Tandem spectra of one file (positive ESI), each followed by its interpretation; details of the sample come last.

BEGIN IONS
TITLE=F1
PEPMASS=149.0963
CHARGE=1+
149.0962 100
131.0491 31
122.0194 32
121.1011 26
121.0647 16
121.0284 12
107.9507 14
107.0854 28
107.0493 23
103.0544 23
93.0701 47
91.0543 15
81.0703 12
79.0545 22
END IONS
Composition C10H13O+; not identified further. (p = 1.00). RT 3.0 min.
Assigned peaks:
  79.0545: C6H7+ (C4H6O lost)
  81.0703: C6H9+ (C4H4O lost)
  91.0543: C7H7+ (C3H6O lost)
  93.0701: C7H9+ (C3H4O lost)
  103.0544: C8H7+ (C2H6O lost)
  107.0493: C7H7O+ (C3H6 lost)
  107.0854: C8H11+ (C2H2O lost)
  121.0647: C8H9O+ (C2H4 lost)
  121.1011: C9H13+ (CO lost)
  149.0962: precursor

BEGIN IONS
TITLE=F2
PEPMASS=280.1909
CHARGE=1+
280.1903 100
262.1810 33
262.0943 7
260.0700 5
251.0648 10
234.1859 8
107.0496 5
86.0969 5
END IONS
Composition C16H26NO3+; not identified further. (p = 0.98). RT 3.4 min.
Structure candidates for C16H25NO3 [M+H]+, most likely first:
  CC(C)C1C2C(=O)OC1C1(O)N(C)CC3CCC2C31C (13%)
  Serratezomine A, CC1CC2OC(=O)CC(C1O)C21CCCN2CCCC21 (4%)
  CC1CC2CC34C(O)CCCN3CCCC2(O)C(=O)C14 (3%)
  other (80%)
Assigned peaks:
  86.0969: C5H12N+
  107.0496: C7H7O+
  234.1859: C15H24NO+ (CH2O2 lost)
  262.1810: C16H24NO2+ (H2O lost)
  280.1903: precursor

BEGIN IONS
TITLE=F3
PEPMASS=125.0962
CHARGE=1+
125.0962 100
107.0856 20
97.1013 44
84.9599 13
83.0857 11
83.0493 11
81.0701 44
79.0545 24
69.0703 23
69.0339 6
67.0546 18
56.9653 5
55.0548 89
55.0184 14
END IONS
Composition C8H13O+; not identified further. (p = 1.00). RT 3.2 min.
Assigned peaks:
  55.0184: C3H3O+ (C5H10 lost)
  55.0548: C4H7+ (C4H6O lost)
  67.0546: C5H7+ (C3H6O lost)
  69.0339: C4H5O+ (C4H8 lost)
  69.0703: C5H9+ (C3H4O lost)
  79.0545: C6H7+ (C2H6O lost)
  81.0701: C6H9+ (C2H4O lost)
  83.0493: C5H7O+ (C3H6 lost)
  83.0857: C6H11+ (C2H2O lost)
  97.1013: C7H13+ (CO lost)
  107.0856: C8H11+ (H2O lost)
  125.0962: precursor

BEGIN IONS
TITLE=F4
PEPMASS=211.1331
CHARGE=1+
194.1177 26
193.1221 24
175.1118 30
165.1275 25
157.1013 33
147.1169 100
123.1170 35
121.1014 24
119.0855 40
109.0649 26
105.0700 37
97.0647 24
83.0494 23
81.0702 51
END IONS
Composition C12H19O3+; not identified further. (p = 1.00). RT 3.3 min.
Assigned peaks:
  81.0702: C6H9+
  83.0494: C5H7O+
  97.0647: C6H9O+
  105.0700: C8H9+
  109.0649: C7H9O+
  119.0855: C9H11+ (C3H8O3 lost)
  121.1014: C9H13+ (C3H6O3 lost)
  123.1170: C9H15+ (C3H4O3 lost)
  147.1169: C11H15+ (CH2O2 + H2O lost)
  157.1013: C12H13+ (3 H2O lost)
  165.1275: C11H17O+ (CH2O2 lost)
  175.1118: C12H15O+ (2 H2O lost)
  193.1221: C12H17O2+ (H2O lost)

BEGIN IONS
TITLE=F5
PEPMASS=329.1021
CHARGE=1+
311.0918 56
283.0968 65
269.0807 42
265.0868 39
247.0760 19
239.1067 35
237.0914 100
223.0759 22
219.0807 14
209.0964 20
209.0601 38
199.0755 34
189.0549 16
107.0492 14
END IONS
Composition C18H17O6+; not identified further. (p = 1.00). RT 3.3 min.
Assigned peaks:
  107.0492: C7H7O+
  189.0549: C11H9O3+
  199.0755: C13H11O2+
  209.0601: C14H9O2+
  209.0964: C15H13O+
  219.0807: C16H11O+
  223.0759: C15H11O2+
  237.0914: C16H13O2+ (C2H4O4 lost)
  239.1067: C16H15O2+ (C2H2O4 lost)
  247.0760: C17H11O2+ (CH6O4 lost)
  265.0868: C17H13O3+ (CH2O2 + H2O lost)
  269.0807: C16H13O4+ (C2H4O2 lost)
  283.0968: C17H15O4+ (CH2O2 lost)
  311.0918: C18H15O5+ (H2O lost)

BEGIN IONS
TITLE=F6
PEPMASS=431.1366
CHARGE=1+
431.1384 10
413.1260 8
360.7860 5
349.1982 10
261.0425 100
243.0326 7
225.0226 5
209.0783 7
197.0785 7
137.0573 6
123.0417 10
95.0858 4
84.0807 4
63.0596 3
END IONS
No annotation. RT 3.2 min.

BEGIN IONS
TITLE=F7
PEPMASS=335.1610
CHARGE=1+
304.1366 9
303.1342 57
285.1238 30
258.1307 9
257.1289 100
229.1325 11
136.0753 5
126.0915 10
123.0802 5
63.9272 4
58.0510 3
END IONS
C17H23N2O5+; most likely C17H22N2O5 as [M+H]+. No structure assigned. (p = 0.96). RT 3.6 min.
Assigned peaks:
  123.0802: C8H11O+
  126.0915: C7H12NO+
  136.0753: C8H10NO+
  257.1289: C15H17N2O2+ (C2H6O3 lost)
  285.1238: C16H17N2O3+ (CH6O2 lost)
  303.1342: C16H19N2O4+ (CH4O lost)

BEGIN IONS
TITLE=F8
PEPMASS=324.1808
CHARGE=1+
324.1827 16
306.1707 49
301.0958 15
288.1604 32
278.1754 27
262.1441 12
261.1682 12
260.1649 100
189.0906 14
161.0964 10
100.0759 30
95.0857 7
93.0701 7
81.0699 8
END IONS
Composition C17H26NO5+; not identified further. (p = 1.00). RT 3.5 min.
Assigned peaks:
  81.0699: C6H9+
  93.0701: C7H9+
  95.0857: C7H11+
  100.0759: C5H10NO+
  161.0964: C11H13O+
  189.0906: C12H13O2+
  260.1649: C16H22NO2+ (CH2O2 + H2O lost)
  262.1441: C15H20NO3+ (C2H6O2 lost)
  278.1754: C16H24NO3+ (CH2O2 lost)
  288.1604: C17H22NO3+ (2 H2O lost)
  306.1707: C17H24NO4+ (H2O lost)
  324.1827: precursor

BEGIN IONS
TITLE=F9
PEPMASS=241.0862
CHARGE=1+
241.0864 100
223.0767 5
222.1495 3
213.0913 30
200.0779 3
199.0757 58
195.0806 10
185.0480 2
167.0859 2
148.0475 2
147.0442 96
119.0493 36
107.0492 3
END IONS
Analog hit: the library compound | O=C1CCc2ccc(O)cc2O1 | [M+H]+ | delta +76.0313 | +C6H4. So [M+H]+ of C15H12O3. Treat the relationship as a lead only. RT 3.6 min.
Assigned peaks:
  119.0493: C8H7O+
  147.0442: C9H7O2+ (C6H6O lost)
  195.0806: C14H11O+ (CH2O2 lost)
  199.0757: C13H11O2+ (C2H2O lost)
  213.0913: C14H13O2+ (CO lost)
  223.0767: C15H11O2+ (H2O lost)
  241.0864: precursor

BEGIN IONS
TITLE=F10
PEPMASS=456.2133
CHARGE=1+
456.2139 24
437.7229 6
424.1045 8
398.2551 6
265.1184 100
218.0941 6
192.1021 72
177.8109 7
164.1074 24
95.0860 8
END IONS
Composition C24H30N3O6+; not identified further. (p = 0.96). RT 3.3 min.
Assigned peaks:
  95.0860: C7H11+
  164.1074: C10H14NO+
  192.1021: C11H14NO2+
  265.1184: C13H17N2O4+
  456.2139: precursor

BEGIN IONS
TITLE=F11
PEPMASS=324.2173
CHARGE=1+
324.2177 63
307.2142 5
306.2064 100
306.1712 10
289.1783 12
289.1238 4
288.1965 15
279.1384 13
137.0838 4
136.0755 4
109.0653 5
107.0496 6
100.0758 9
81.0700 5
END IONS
C18H30NO4+; most likely C18H29NO4 as [M+H]+. No structure assigned. (p = 0.83). RT 3.3 min.
Assigned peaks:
  81.0700: C6H9+
  100.0758: C5H10NO+
  107.0496: C7H7O+
  109.0653: C7H9O+
  136.0755: C8H10NO+
  288.1965: C18H26NO2+ (2 H2O lost)
  306.2064: C18H28NO3+ (H2O lost)
  324.2177: precursor

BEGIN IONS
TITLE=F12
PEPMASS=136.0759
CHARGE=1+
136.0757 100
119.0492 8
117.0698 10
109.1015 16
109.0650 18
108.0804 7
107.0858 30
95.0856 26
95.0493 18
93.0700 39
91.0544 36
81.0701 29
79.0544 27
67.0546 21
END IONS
Composition C8H10NO+; not identified further. (p = 1.00). RT 3.3 min.
Assigned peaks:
  67.0546: C5H7+ (C3H3NO lost)
  79.0544: C6H7+ (C2H3NO lost)
  81.0701: C6H9+ (C2HNO lost)
  91.0544: C7H7+ (CH3NO lost)
  93.0700: C7H9+ (HNCO lost)
  95.0493: C6H7O+ (C2H3N lost)
  108.0804: C7H10N+ (CO lost)
  109.0650: C7H9O+ (HCN lost)
  119.0492: C8H7O+ (NH3 lost)
  136.0757: precursor

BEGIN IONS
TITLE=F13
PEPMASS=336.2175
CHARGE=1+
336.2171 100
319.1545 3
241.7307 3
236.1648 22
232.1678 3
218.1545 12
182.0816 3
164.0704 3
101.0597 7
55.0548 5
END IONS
Composition C19H30NO4+; not identified further. (p = 0.99). RT 3.1 min.
Assigned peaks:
  55.0548: C4H7+
  101.0597: C5H9O2+
  164.0704: C9H10NO2+
  182.0816: C9H12NO3+
  218.1545: C14H20NO+
  236.1648: C14H22NO2+
  336.2171: precursor

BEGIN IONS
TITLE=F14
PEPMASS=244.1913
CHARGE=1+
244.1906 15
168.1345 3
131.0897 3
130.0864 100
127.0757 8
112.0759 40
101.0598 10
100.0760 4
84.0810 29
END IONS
C13H26NO3+; most likely C13H25NO3 as [M+H]+. No structure assigned. (p = 0.91). RT 2.8 min.
Assigned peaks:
  84.0810: C5H10N+
  100.0760: C5H10NO+
  101.0598: C5H9O2+
  112.0759: C6H10NO+
  127.0757: C7H11O2+
  130.0864: C6H12NO2+
  244.1906: precursor

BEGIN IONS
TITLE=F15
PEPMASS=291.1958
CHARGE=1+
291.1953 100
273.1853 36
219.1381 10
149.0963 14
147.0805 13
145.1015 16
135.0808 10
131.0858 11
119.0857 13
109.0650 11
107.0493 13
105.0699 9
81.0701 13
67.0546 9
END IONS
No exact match. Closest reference: Prostaglandin A1, CCCCCC(O)C=CC1C=CC(=O)C1CCCCCCC(=O)O ([M+H-H2O]+ 319.2268), shifted by -28.0313 (-C2H4). Ion formula C18H27O3+. The scaffold is a hypothesis. RT 3.6 min.
Assigned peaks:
  67.0546: C5H7+
  81.0701: C6H9+
  105.0699: C8H9+
  107.0493: C7H7O+
  109.0650: C7H9O+
  119.0857: C9H11+
  131.0858: C10H11+
  135.0808: C9H11O+
  145.1015: C11H13+
  147.0805: C10H11O+
  273.1853: C18H25O2+ (H2O lost)
  291.1953: precursor

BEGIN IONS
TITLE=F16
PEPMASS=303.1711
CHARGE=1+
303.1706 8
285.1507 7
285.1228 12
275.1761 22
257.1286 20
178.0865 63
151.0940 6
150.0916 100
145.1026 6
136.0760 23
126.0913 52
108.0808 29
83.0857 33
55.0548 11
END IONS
Composition C17H23N2O3+; not identified further. (p = 0.99). RT 3.7 min.
Assigned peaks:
  55.0548: C4H7+
  83.0857: C6H11+
  108.0808: C7H10N+
  126.0913: C7H12NO+
  136.0760: C8H10NO+
  150.0916: C9H12NO+
  178.0865: C10H12NO2+
  257.1286: C15H17N2O2+ (C2H6O lost)
  275.1761: C16H23N2O2+ (CO lost)
  303.1706: precursor

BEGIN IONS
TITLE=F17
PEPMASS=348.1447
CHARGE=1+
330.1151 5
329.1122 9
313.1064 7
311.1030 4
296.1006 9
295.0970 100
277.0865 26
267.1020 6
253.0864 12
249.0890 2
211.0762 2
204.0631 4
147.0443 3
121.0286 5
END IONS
C18H22NO6+; most likely C18H18O6 as [M+NH4]+. No structure assigned. (p = 0.96). RT 3.1 min.
Structure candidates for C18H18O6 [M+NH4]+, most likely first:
  O=C(O)CCc1ccc(Oc2cc(CCC(=O)O)ccc2O)cc1 (9%)
  O=C(O)CCc1ccc(O)c(-c2cc(CCC(=O)O)ccc2O)c1 (8%)
  O=C(O)CC(c1cccc(O)c1)C(CC(=O)O)c1cccc(O)c1 (in silico) (3%)
  other (80%)
Assigned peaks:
  121.0286: C7H5O2+
  253.0864: C16H13O3+ (C2H9NO3 lost)
  267.1020: C17H15O3+ (CH7NO3 lost)
  277.0865: C18H13O3+ (H9NO3 lost)
  295.0970: C18H15O4+ (2 H2O + NH3 lost)
  313.1064: C18H17O5+ (H2O + NH3 lost)

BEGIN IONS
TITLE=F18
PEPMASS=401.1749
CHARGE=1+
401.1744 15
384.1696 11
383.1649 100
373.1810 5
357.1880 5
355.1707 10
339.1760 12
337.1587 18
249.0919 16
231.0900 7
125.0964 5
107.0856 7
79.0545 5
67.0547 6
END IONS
Formula only (level 4): ion C26H25O4+; adduct uncertain. RT 3.2 min.
Assigned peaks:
  67.0547: C5H7+
  79.0545: C6H7+
  107.0856: C8H11+
  125.0964: C8H13O+
  249.0919: C17H13O2+
  337.1587: C25H21O+ (CH2O2 + H2O lost)
  339.1760: C25H23O+ (CH2O3 lost)
  355.1707: C25H23O2+ (CH2O2 lost)
  373.1810: C25H25O3+ (CO lost)
  383.1649: C26H23O3+ (H2O lost)
  401.1744: precursor

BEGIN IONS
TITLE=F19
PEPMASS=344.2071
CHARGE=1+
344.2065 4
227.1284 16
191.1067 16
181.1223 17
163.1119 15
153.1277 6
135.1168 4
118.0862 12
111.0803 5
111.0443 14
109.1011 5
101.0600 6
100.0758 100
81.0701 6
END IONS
C17H30NO6+; most likely C17H29NO6 as [M+H]+. No structure assigned. (p = 0.72). RT 3.4 min.
Assigned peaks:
  81.0701: C6H9+
  100.0758: C5H10NO+
  101.0600: C5H9O2+
  109.1011: C8H13+
  111.0443: C6H7O2+
  111.0803: C7H11O+
  118.0862: C5H12NO2+
  153.1277: C10H17O+
  163.1119: C11H15O+
  181.1223: C11H17O2+
  227.1284: C12H19O4+
  344.2065: precursor

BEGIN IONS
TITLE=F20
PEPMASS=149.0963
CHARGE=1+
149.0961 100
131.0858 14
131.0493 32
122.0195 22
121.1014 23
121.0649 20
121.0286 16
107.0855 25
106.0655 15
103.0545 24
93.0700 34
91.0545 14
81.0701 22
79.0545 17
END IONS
Composition C10H13O+; not identified further. (p = 1.00). RT 3.6 min.
Assigned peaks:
  79.0545: C6H7+ (C4H6O lost)
  81.0701: C6H9+ (C4H4O lost)
  91.0545: C7H7+ (C3H6O lost)
  93.0700: C7H9+ (C3H4O lost)
  103.0545: C8H7+ (C2H6O lost)
  107.0855: C8H11+ (C2H2O lost)
  121.0649: C8H9O+ (C2H4 lost)
  121.1014: C9H13+ (CO lost)
  131.0858: C10H11+ (H2O lost)
  149.0961: precursor

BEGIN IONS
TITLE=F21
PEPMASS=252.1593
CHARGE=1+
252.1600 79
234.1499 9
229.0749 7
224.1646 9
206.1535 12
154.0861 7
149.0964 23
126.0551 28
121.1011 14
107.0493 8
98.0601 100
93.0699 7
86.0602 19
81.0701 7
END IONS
Composition C14H22NO3+; not identified further. (p = 1.00). RT 3.5 min.
Assigned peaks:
  81.0701: C6H9+
  86.0602: C4H8NO+
  93.0699: C7H9+
  98.0601: C5H8NO+
  107.0493: C7H7O+
  121.1011: C9H13+
  126.0551: C6H8NO2+
  149.0964: C10H13O+
  154.0861: C8H12NO2+ (C6H10O lost)
  206.1535: C13H20NO+ (CH2O2 lost)
  224.1646: C13H22NO2+ (CO lost)
  234.1499: C14H20NO2+ (H2O lost)
  252.1600: precursor

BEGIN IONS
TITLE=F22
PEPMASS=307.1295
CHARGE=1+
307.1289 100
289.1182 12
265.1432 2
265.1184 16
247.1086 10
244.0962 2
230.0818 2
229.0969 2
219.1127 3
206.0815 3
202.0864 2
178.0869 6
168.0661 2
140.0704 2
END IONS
C15H19N2O5+; most likely C15H18N2O5 as [M+H]+. No structure assigned. (p = 0.89). RT 2.7 min.
Assigned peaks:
  140.0704: C7H10NO2+
  168.0661: C8H10NO3+
  178.0869: C10H12NO2+
  202.0864: C12H12NO2+
  206.0815: C11H12NO3+
  219.1127: C12H15N2O2+ (C3H4O3 lost)
  229.0969: C13H13N2O2+ (C2H6O3 lost)
  230.0818: C13H12NO3+ (C2H7NO2 lost)
  247.1086: C13H15N2O3+ (C2H4O2 lost)
  265.1184: C13H17N2O4+ (C2H2O lost)
  289.1182: C15H17N2O4+ (H2O lost)
  307.1289: precursor

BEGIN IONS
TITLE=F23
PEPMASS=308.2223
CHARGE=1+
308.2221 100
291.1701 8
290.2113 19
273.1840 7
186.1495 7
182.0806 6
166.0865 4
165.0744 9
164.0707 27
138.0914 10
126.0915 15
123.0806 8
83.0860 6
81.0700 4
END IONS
Composition C18H30NO3+; not identified further. (p = 0.99). RT 3.1 min.
Assigned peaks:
  81.0700: C6H9+
  83.0860: C6H11+
  123.0806: C8H11O+
  126.0915: C7H12NO+
  138.0914: C8H12NO+
  164.0707: C9H10NO2+
  166.0865: C9H12NO2+
  182.0806: C9H12NO3+
  186.1495: C10H20NO2+
  290.2113: C18H28NO2+ (H2O lost)
  308.2221: precursor

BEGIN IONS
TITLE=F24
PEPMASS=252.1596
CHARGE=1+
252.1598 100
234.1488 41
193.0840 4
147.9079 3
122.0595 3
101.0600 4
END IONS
Composition C14H22NO3+; not identified further. (p = 0.97). RT 2.8 min.
Assigned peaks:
  101.0600: C5H9O2+
  122.0595: C7H8NO+
  234.1488: C14H20NO2+ (H2O lost)
  252.1598: precursor

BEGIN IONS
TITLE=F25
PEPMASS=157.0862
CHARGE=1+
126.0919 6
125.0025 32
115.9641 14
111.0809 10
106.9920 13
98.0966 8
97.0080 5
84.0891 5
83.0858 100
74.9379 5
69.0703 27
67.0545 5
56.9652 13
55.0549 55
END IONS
Composition C8H13O3+; not identified further. (p = 1.00). RT 2.7 min.
Structure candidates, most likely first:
  Suberic acid, O=C(O)CCCCCCC(=O)O as [M+H-H2O]+ (19%)
  3,3,5-trimethyloxane-2,6-dione, CC1CC(C)(C)C(=O)OC1=O as [M+H]+ (8%)
  3-ethyl-3-methyloxane-2,6-dione, CCC1(C)CCC(=O)OC1=O as [M+H]+ (7%)
  3,3-dimethyloxepane-2,7-dione, CC1(C)CCCC(=O)OC1=O as [M+H]+ (6%)
  other (60%)
Assigned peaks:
  55.0549: C4H7+
  67.0545: C5H7+ (C3H6O3 lost)
  69.0703: C5H9+ (C3H4O3 lost)
  83.0858: C6H11+ (C2H2O3 lost)
  111.0809: C7H11O+ (CH2O2 lost)

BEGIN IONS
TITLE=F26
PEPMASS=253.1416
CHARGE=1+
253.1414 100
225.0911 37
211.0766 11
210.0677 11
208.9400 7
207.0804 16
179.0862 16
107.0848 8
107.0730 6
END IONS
Unassigned. RT 3.3 min.

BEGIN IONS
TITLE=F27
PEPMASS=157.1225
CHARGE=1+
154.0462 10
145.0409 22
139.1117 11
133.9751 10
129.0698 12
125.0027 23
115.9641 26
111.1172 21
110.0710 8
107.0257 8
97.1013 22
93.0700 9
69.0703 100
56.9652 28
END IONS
C9H17O2+; most likely C9H16O2 as [M+H]+. No structure assigned. (p = 0.96). RT 3.6 min.
Assigned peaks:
  69.0703: C5H9+ (C4H8O2 lost)
  93.0700: C7H9+ (C2H8O2 lost)
  97.1013: C7H13+ (C2H4O2 lost)
  111.1172: C8H15+ (CH2O2 lost)
  139.1117: C9H15O+ (H2O lost)

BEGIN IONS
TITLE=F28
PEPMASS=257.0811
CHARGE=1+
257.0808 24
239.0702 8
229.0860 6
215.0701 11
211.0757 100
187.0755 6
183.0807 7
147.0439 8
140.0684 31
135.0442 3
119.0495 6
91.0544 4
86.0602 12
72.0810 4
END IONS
Composition C15H13O4+; not identified further. (p = 1.00). RT 2.9 min.
Assigned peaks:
  119.0495: C8H7O+
  147.0439: C9H7O2+
  183.0807: C13H11O+ (C2H2O3 lost)
  187.0755: C12H11O2+ (C3H2O2 lost)
  211.0757: C14H11O2+ (CH2O2 lost)
  215.0701: C13H11O3+ (C2H2O lost)
  229.0860: C14H13O3+ (CO lost)
  239.0702: C15H11O3+ (H2O lost)
  257.0808: precursor

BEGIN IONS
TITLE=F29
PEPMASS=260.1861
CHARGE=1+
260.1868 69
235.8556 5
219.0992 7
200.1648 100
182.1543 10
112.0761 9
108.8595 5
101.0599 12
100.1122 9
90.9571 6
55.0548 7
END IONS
Composition C13H26NO4+; not identified further. (p = 0.99). RT 2.7 min.
Assigned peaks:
  55.0548: C4H7+
  100.1122: C6H14N+
  101.0599: C5H9O2+
  112.0761: C6H10NO+
  182.1543: C11H20NO+ (C2H6O3 lost)
  200.1648: C11H22NO2+ (C2H4O2 lost)
  260.1868: precursor

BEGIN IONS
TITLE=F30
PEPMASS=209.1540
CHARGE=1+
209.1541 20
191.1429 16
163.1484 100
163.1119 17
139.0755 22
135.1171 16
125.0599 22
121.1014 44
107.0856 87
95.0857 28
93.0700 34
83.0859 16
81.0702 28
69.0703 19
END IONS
Composition C13H21O2+; not identified further. (p = 1.00). RT 2.8 min.
Assigned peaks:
  69.0703: C5H9+
  81.0702: C6H9+
  83.0859: C6H11+
  93.0700: C7H9+
  95.0857: C7H11+
  107.0856: C8H11+
  121.1014: C9H13+ (C4H8O2 lost)
  125.0599: C7H9O2+ (C6H12 lost)
  135.1171: C10H15+ (C3H6O2 lost)
  139.0755: C8H11O2+ (C5H10 lost)
  163.1119: C11H15O+ (C2H6O lost)
  163.1484: C12H19+ (CH2O2 lost)
  191.1429: C13H19O+ (H2O lost)
  209.1541: precursor

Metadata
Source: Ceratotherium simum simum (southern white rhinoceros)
Mass spectrometer: Q Exactive
Preparation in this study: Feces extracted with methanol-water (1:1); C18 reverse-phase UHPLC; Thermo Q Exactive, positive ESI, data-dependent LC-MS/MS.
Health: healthy
Sex: female
Method: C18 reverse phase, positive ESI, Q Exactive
Setting: zoo
Latitude and longitude as deposited: 32.88 N, 117.23 W
Extract: methanol-water (1:1)
Material: feces
Project: SD Zoo - Rhino fecal samples 2019
Repository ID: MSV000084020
